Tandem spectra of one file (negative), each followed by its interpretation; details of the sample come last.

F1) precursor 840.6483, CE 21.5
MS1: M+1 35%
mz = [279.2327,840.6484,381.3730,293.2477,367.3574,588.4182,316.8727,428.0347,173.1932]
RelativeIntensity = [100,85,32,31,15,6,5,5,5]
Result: Ion C48H91NO8P-, likely [M-H]- of C48H92NO8P; structure open. Class: Glycerophospholipids. Observed at 23.1 min.
Peak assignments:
- 840.6484 C48H91NO8P- precursor
- 381.3730 C25H49O2-
- 367.3574 C24H47O2-
- 293.2477 C19H33O2-
- 279.2327 C18H31O2-

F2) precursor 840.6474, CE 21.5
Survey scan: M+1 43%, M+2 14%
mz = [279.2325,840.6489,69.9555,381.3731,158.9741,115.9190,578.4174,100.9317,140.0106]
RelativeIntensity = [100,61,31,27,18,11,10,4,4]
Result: [M-H]- of PE 18:2_25:0, C48H92NO8P (rule-based lipid annotation). Observed at 23.7 min.
Peak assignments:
- 840.6489 C48H91NO8P- precursor
- 578.4174 C30H61NO7P-
- 381.3731 C25H49O2-
- 279.2325 C18H31O2-

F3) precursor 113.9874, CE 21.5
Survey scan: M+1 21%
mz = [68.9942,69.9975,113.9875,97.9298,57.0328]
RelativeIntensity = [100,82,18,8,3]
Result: Unassigned. Observed at 24.0 min.

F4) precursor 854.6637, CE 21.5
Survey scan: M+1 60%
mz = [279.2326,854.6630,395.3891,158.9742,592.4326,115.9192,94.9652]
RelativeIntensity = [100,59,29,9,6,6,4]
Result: Lipid: PE 18:2_26:0 (C49H94NO8P, [M-H]-). Observed at 24.5 min.
Peak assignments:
- 854.6630 C49H93NO8P- precursor
- 592.4326 C31H63NO7P-
- 395.3891 C26H51O2-
- 279.2326 C18H31O2-

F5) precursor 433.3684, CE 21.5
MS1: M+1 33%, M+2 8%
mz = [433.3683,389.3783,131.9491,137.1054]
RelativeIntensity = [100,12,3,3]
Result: The ion is C28H49O3-. Observed at 24.6 min.
Peak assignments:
- 433.3683 C28H49O3- precursor
- 389.3783 C27H49O- loss of CO2

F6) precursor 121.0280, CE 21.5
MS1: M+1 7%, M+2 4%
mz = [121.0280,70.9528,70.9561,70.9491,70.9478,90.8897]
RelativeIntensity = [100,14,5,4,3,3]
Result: Unknown. Observed at 24.9 min.

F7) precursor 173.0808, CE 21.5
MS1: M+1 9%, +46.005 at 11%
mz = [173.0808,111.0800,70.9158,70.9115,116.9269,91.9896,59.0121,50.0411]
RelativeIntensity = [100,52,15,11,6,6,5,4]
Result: Not annotated. Observed at 25.1 min.

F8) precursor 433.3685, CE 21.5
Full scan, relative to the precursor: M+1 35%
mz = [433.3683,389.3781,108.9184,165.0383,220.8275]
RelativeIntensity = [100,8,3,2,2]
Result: The ion is C28H49O3-. Observed at 25.4 min.
Peak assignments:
- 433.3683 C28H49O3- precursor
- 389.3781 C27H49O- loss of CO2

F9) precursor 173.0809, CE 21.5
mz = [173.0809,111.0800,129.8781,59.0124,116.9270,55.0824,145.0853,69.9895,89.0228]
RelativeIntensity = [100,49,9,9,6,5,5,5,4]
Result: Unassigned. Observed at 25.6 min.

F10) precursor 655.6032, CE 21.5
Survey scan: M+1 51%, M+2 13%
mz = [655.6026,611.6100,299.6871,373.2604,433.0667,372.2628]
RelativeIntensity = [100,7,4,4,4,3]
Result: Unknown. Observed at 26.0 min.

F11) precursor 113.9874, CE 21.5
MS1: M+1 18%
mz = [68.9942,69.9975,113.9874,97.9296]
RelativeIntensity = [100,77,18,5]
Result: Not annotated. Observed at 26.5 min.

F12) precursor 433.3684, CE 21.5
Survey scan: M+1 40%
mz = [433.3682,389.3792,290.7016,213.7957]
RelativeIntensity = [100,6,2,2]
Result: The ion is C28H49O3-. Observed at 26.6 min.
Peak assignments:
- 433.3682 C28H49O3- precursor
- 389.3792 C27H49O- loss of CO2

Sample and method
Sample origin: Solanum lycopersicum
Instrument: Thermo Q Exactive Plus Orbitrap
Study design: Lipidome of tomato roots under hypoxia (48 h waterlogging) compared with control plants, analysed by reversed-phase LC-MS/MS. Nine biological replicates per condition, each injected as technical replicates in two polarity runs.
Treatment: control (no waterlogging)
Extract: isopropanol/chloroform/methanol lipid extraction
Material: roots
Strain: Moneymaker
Method: C30 reversed phase, negative mode
Dataset: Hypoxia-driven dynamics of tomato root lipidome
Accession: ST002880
